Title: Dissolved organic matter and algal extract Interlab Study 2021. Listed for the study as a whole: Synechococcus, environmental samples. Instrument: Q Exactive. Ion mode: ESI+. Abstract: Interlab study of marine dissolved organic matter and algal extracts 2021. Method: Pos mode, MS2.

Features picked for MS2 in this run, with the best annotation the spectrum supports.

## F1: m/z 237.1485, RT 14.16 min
TALL:
69.071 [C5H9+], 95.086 [C7H11+], 107.086 [C8H11+], 109.066 [C7H9O+], 109.102 [C8H13+], 111.081 [C7H11O+], 119.086 [C9H11+], 121.102, 123.081, 125.097 [C8H13O+], 135.117 [C10H15+], 137.097 [C9H13O+], 159.118 [C12H15+ (C2H6O3 lost)], 161.096 [C11H13O+ (C3H8O2 lost)], 161.133 [C12H17+ (C2H4O3 lost)], 172.990, 177.128 [C12H17O+ (C2H4O2 lost)], 179.107 [C11H15O2+ (C3H6O lost)], 196.006, 219.139 [C14H19O2+ (H2O lost)], 237.148 [C14H21O3+ (precursor)]
MEDIUM:
83.087 [C6H11+], 93.071 [C7H9+], 97.066 [C6H9O+], 113.061 [C6H9O2+], 133.102, 179.143, 191.001
-> The ion is C14H21O3+. Estimated probability 1.00.
Structure candidates for C14H20O3 [M+H]+, most likely first: 0.14 CC(=O)C=C(C)C12OOC(C=C1C)CC2(C)C | 0.05 CC(=O)C=C(C)C12OC1(C)C1OC1CC2(C)C | 0.81 other

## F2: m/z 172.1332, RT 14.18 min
TALL:
67.055 [C5H7+], 109.102 [C8H13+ (CH5NO2 lost)]
MEDIUM:
55.055 [C4H7+], 57.071 [C4H9+], 81.071 [C6H9+ (C3H9NO2 lost)], 83.086 [C6H11+ (C3H7NO2 lost)], 95.086 [C7H11+ (C2H7NO2 lost)], 110.105, 111.081 [C7H11O+ (C2H7NO lost)], 119.086 [C9H11+ (2 H2O + NH3 lost)], 155.107 [C9H15O2+ (NH3 lost)]
SHORT:
57.035, 59.050 [C3H7O+], 68.059, 69.071, 71.050, 72.045, 79.055, 85.066, 89.072, 91.055, 93.071, 97.066, 107.086, 113.060, 131.086, 137.097 [C9H13O+ (H2O + NH3 lost)], 172.134 [C9H18NO2+ (precursor)]
-> The ion is C9H18NO2+. Estimated probability 1.00.

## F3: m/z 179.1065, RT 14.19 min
TALL:
121.102, 137.097 [C9H13O+ (C2H2O lost)], 162.128, 179.107 [C11H15O2+ (precursor)]
MEDIUM:
58.066, 81.071 [C6H9+ (C5H6O2 lost)], 93.071 [C7H9+ (C4H6O2 lost)], 95.086 [C7H11+ (C4H4O2 lost)], 105.071 [C8H9+ (C3H6O2 lost)], 109.065 [C7H9O+ (C4H6O lost)], 109.102 [C8H13+ (C3H2O2 lost)], 119.086 [C9H11+ (C2H4O2 lost)], 120.081, 121.065 [C8H9O+ (C3H6O lost)], 123.081, 133.102, 136.089 [C9H12O+•], 138.091, 138.101, 151.112 [C10H15O+ (CO lost)], 161.097 [C11H13O+ (H2O lost)], 161.133
SHORT:
88.022, 107.086 [C8H11+ (C3H4O2 lost)], 113.964, 123.117 [C9H15+ (C2O2 lost)], 131.975, 135.081
-> The ion is C11H15O2+. Class: Organooxygen compounds. Estimated probability 1.00.

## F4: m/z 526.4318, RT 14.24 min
TALL:
89.061, 133.087, 177.113, 327.202
MEDIUM:
57.071 [C4H9+], 69.071 [C5H9+], 83.087 [C6H11+], 95.086 [C7H11+], 97.066 [C6H9O+], 109.102 [C8H13+], 111.081 [C7H11O+], 121.102, 123.081, 123.117 [C9H15+]
SHORT:
71.087 [C5H11+], 81.071, 85.102, 87.045, 99.045 [C5H7O2+], 107.086 [C8H11+], 111.118, 113.061 [C6H9O2+], 115.076, 135.117, 137.097, 239.150 [C10H23O6+], 283.176 [C12H27O7+], 328.207
-> Ion C27H60NO8+, likely [M+NH4]+ of C27H56O8; structure open. Class: Organooxygen compounds. Estimated probability 0.93.
Structure candidates for C27H56O8 [M+NH4]+, most likely first: 0.19 CCCCCCCCCCCCCOCCOCCOCCOCCOCCOCCOCCO | 0.10 CCCCCCCCCCCC(C)OCCOCCOCCOCCOCCOCCOCCO (in silico) | 0.71 other

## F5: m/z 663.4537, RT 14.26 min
TALL:
327.079, 383.142 [C22H24O4P+], 439.205 [C26H32O4P+], 495.268 [C30H40O4P+], 551.331 [C34H48O4P+], 607.393
MEDIUM:
57.071, 384.145, 440.208, 496.271, 552.334, 608.397, 663.456 [C42H64O4P+ (precursor)]
SHORT:
147.117, 251.048, 307.111, 328.082
-> Level 2: Tris(2,4-di-tert-butylphenyl)phosphate | C42H63O4P | [M+H]+ | CC(C)(C)c1ccc(OP(=O)(Oc2ccc(C(C)(C)C)cc2C(C)(C)C)Oc2ccc(C(C)(C)C)cc2C(C)(C)C)c(C(C)(C)C)c1. Compound class: Organic acids and derivatives / Organic phosphoric acids and derivatives.

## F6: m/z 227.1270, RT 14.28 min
TALL:
69.071 [C5H9+], 81.071 [C6H9+], 93.070 [C7H9+], 95.086 [C7H11+], 107.086 [C8H11+], 109.065 [C7H9O+], 109.102 [C8H13+], 113.060 [C6H9O2+], 116.972, 117.980, 118.968, 119.975, 121.101, 123.081, 132.967, 149.096 [C10H13O+ (C2H6O3 lost)], 161.970, 163.965, 167.107 [C10H15O2+ (C2H4O2 lost)], 169.086 [C9H13O3+ (C3H6O lost)]
MEDIUM:
83.086 [C6H11+], 97.065 [C6H9O+], 111.081 [C7H11O+], 114.957, 116.952, 134.962, 163.112, 191.106
-> Ion C12H19O4+, likely [M+H]+ of C12H18O4; structure open. Estimated probability 0.94.

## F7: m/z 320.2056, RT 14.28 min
TALL:
95.086 [C7H11+], 97.066 [C6H9O+], 99.045 [C5H7O2+], 99.081 [C6H11O+], 101.061 [C5H9O2+], 107.086 [C8H11+], 109.066 [C7H9O+], 109.102 [C8H13+], 113.060 [C6H9O2+], 115.076 [C6H11O2+], 121.102, 123.081, 123.117 [C9H15+], 125.061 [C7H9O2+], 127.076 [C7H11O2+], 137.097 [C9H13O+]
MEDIUM:
55.055 [C4H7+], 59.050 [C3H7O+], 69.035 [C4H5O+], 69.071 [C5H9+], 81.071 [C6H9+], 83.087 [C6H11+], 85.066 [C5H9O+], 111.081 [C7H11O+], 119.086 [C9H11+], 125.097 [C8H13O+], 139.076 [C8H11O2+], 149.097 [C10H13O+]
-> Ion C15H30NO6+, likely [M+NH4]+ of C15H26O6; structure open. Estimated probability 0.96.
Structure candidates for C15H26O6 [M+NH4]+, most likely first: 0.21 CC1(C)OCC(C2OC(C)(C)OC2C2COC(C)(C)O2)O1 | 0.79 other

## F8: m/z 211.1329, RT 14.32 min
TALL:
69.071 [C5H9+], 81.071 [C6H9+], 95.086 [C7H11+], 97.066 [C6H9O+], 107.086 [C8H11+], 109.066 [C7H9O+], 109.102 [C8H13+], 111.081 [C7H11O+], 121.102, 123.081, 123.117 [C9H15+ (C3H4O3 lost)], 133.102, 135.081, 147.117 [C11H15+ (CH2O2 + H2O lost)], 151.112 [C10H15O+ (C2H4O2 lost)], 153.091 [C9H13O2+ (C3H6O lost)], 193.123 [C12H17O2+ (H2O lost)]
MEDIUM:
83.050 [C5H7O+], 93.071 [C7H9+], 98.985, 113.061 [C6H9O2+ (C6H10O lost)], 119.061, 119.086 [C9H11+ (C3H8O3 lost)], 125.096 [C8H13O+ (C4H6O2 lost)], 137.097 [C9H13O+ (C3H6O2 lost)], 146.962, 153.055 [C8H9O3+ (C4H10 lost)], 175.112 [C12H15O+ (2 H2O lost)]
-> Ion C12H19O3+, likely [M+H]+ of C12H18O3; structure open. Estimated probability 0.86.
